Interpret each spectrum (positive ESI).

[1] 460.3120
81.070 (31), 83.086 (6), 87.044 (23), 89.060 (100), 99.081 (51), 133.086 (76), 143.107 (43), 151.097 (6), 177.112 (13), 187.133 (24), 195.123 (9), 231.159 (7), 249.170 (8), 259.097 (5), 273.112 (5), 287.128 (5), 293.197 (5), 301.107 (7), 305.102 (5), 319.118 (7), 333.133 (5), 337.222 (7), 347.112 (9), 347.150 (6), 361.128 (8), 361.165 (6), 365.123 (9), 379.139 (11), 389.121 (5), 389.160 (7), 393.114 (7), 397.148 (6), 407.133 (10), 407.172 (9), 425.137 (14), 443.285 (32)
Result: Main product ions: 133.086 C6H13O3+, 89.060 C4H9O2+. Likely formula C20H42O10 ([M+NH4]+, ion C20H46NO10+). Retention 288 s.

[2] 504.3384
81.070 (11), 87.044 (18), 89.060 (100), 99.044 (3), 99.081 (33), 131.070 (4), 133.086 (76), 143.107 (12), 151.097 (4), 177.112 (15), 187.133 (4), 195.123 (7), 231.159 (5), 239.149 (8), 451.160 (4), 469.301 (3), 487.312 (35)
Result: Peaks explained: 133.086 C6H13O3+, 89.060 C4H9O2+. Likely formula C22H46O11 ([M+NH4]+, ion C22H50NO11+). Class: Organooxygen compounds. Retention 294 s.

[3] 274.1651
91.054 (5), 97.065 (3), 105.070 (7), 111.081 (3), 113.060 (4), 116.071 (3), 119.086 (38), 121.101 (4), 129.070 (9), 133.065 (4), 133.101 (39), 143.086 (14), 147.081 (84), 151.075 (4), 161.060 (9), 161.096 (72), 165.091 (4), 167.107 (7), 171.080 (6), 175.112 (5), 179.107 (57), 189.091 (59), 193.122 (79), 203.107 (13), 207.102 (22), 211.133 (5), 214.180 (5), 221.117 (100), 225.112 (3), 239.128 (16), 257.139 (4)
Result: Peaks explained: 221.117 C13H17O3+, 193.122 C12H17O2+, 147.081 C10H11O+. Ion formula C13H24NO5+; adduct and structure open. Retention 296 s.

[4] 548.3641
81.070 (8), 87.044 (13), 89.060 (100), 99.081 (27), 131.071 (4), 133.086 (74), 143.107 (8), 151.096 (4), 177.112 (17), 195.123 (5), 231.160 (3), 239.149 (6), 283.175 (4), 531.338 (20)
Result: Main product ions: 531.338 C24H51O12+, 133.086 C6H13O3+, 99.081 C6H11O+, 89.060 C4H9O2+. Likely formula C24H50O12 ([M+NH4]+, ion C24H54NO12+). Class: Organooxygen compounds. Retention 303 s.

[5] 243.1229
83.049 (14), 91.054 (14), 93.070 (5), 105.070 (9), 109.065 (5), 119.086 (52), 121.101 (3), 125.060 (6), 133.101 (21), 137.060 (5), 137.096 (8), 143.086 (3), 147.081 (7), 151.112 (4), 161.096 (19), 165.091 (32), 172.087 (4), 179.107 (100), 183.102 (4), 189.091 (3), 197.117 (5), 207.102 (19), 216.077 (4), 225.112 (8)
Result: Fragment formulas: 207.102 C12H15O3+, 179.107 C11H15O2+, 165.091 C10H13O2+, 161.096 C11H13O+, 133.101 C10H13+, 119.086 C9H11+. Likely formula C12H18O5 ([M+H]+, ion C12H19O5+). Retention 305 s.

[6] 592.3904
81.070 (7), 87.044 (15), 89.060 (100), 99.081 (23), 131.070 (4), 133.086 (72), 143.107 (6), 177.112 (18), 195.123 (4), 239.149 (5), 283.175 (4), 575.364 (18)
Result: Fragments: 575.364 C26H55O13+, 177.112 C8H17O4+, 133.086 C6H13O3+, 131.070 C6H11O3+, 89.060 C4H9O2+, 87.044 C4H7O2+. Level 3: related to the [M+NH4]+ ion of dodecaethylene glycol, OCCOCCOCCOCCOCCOCCOCCOCCOCCOCCOCCOCCO, with +C2H4 (+28.0313 Da). 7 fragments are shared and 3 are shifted. That gives C26H54O13 ([M+NH4]+). The formula is firmer than the structure. Retention 312 s.

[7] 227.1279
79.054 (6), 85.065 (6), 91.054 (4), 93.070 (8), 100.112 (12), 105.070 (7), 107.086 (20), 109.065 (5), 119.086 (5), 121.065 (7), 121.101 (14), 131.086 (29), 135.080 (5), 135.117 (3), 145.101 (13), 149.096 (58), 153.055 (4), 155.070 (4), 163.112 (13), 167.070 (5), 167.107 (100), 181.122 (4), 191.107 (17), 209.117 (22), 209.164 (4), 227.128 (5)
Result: Fragment formulas: 209.117 C12H17O3+, 191.107 C12H15O2+, 167.107 C10H15O2+, 149.096 C10H13O+, 131.086 C10H11+, 107.086 C8H11+. Likely formula C12H18O4 ([M+H]+, ion C12H19O4+). Retention 314 s.

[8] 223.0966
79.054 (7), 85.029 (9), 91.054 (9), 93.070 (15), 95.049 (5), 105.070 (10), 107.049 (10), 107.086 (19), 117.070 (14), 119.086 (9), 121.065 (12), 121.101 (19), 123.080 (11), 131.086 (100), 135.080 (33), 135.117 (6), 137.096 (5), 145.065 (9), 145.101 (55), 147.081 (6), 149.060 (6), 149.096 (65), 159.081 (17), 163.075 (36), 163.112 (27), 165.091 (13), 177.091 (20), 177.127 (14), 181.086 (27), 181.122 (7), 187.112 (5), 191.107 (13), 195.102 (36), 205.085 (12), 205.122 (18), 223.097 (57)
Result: Peaks explained: 149.096 C10H13O+, 131.086 C10H11+. Ion formula C12H15O4+; adduct and structure open. Retention 314 s.

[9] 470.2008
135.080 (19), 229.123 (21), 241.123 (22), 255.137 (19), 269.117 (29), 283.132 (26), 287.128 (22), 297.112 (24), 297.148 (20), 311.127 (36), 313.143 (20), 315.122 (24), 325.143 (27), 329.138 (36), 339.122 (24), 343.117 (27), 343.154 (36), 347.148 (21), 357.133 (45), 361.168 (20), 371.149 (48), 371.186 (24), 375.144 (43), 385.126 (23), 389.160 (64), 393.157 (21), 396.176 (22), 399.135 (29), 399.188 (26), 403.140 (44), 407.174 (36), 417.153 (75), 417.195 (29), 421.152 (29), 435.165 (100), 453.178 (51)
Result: Ion formula C22H32NO10+; adduct and structure open. Retention 315 s.

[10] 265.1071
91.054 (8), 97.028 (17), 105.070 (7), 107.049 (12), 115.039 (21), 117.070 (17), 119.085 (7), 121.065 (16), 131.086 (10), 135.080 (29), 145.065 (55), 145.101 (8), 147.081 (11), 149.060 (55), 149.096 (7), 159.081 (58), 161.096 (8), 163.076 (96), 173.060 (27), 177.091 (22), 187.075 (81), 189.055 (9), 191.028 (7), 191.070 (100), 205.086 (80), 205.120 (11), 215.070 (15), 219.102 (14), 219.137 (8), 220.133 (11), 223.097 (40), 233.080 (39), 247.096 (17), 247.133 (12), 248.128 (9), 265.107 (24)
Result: Assigned ions: 205.086 C12H13O3+, 191.070 C11H11O3+, 187.075 C12H11O2+, 163.076 C10H11O2+, 159.081 C11H11O+, 149.060 C9H9O2+. Ion formula C14H17O5+; adduct and structure open. Retention 317 s.

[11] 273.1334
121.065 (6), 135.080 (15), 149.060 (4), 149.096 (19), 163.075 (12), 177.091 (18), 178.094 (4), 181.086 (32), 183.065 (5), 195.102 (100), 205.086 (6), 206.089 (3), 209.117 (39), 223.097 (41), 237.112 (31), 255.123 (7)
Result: Main product ions: 223.097 C12H15O4+, 209.117 C12H17O3+, 195.102 C11H15O3+, 181.086 C10H13O3+. Likely formula C13H20O6 ([M+H]+, ion C13H21O6+). Retention 319 s.

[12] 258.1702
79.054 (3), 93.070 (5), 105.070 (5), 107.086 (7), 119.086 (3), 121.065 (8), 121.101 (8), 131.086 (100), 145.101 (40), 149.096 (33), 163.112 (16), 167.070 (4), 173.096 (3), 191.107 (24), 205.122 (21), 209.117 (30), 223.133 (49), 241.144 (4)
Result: Fragment formulas: 223.133 C13H19O3+, 149.096 C10H13O+, 145.101 C11H13+, 131.086 C10H11+. Ion formula C13H24NO4+; adduct and structure open. Retention 320 s.

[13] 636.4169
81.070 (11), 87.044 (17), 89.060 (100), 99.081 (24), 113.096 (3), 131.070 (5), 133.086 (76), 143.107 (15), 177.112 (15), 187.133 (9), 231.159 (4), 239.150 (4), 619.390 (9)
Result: Assigned ions: 177.112 C8H17O4+, 143.107 C8H15O2+, 133.086 C6H13O3+, 99.081 C6H11O+, 89.060 C4H9O2+, 87.044 C4H7O2+. Likely formula C28H58O14 ([M+NH4]+, ion C28H62NO14+). Retention 321 s.

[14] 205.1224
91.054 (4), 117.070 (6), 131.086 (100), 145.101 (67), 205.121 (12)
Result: Fragment formulas: 145.101 C11H13+, 131.086 C10H11+, 117.070 C9H9+. Ion formula C13H17O2+; adduct and structure open. Retention 323 s.

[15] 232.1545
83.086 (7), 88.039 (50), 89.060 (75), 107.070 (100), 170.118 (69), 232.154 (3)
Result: Fragments: 170.118 C9H16NO2+, 107.070 C4H11O3+, 89.060 C4H9O2+, 88.039 C3H6NO2+. Ion formula C11H22NO4+; adduct and structure open. Retention 330 s.

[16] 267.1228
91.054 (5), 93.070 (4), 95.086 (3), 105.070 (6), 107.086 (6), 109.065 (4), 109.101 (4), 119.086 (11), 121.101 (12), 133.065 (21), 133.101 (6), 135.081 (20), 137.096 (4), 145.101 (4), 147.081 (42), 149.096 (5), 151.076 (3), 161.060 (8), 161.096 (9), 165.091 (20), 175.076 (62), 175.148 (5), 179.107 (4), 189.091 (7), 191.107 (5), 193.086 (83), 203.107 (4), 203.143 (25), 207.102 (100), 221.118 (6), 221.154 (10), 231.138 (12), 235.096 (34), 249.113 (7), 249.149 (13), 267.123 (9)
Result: Fragments: 207.102 C12H15O3+, 193.086 C11H13O3+, 175.076 C11H11O2+, 147.081 C10H11O+. Ion formula C14H19O5+; adduct and structure open. Retention 333 s.

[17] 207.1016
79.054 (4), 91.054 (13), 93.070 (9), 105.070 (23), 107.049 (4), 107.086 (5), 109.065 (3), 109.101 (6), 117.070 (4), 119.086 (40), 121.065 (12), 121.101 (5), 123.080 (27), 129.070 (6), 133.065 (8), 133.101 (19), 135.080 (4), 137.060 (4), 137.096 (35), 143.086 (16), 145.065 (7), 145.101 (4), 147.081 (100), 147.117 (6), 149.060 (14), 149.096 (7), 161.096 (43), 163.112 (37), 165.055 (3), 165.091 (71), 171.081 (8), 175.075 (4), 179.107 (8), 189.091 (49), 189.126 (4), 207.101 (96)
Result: Fragments: 189.091 C12H13O2+, 165.091 C10H13O2+, 163.112 C11H15O+, 161.096 C11H13O+, 147.081 C10H11O+, 119.086 C9H11+. Ion formula C12H15O3+; adduct and structure open. Possibly formed in the source. May be an in-source fragment of scan 16. Retention 334 s.

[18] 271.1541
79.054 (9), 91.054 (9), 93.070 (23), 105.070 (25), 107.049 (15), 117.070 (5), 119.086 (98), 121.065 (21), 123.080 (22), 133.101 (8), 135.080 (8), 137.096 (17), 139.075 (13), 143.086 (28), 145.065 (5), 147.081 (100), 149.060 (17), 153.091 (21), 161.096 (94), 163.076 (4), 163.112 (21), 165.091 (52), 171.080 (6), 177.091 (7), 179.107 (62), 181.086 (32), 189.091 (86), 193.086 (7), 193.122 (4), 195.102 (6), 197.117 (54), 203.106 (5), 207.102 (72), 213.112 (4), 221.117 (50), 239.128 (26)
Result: Fragment formulas: 161.096 C11H13O+, 147.081 C10H11O+, 119.086 C9H11+. Ion formula C14H23O5+; adduct and structure open. Retention 335 s.

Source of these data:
Source given for the study: Ocean Environmental Samples
Instrument: Q Exactive
Study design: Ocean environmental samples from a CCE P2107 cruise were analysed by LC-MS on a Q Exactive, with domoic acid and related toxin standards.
Method: Q Exactive
Setting: ocean, CCE P2107 cruise
Dataset: 220420 CCEP2107JA EnvMetabOrbi
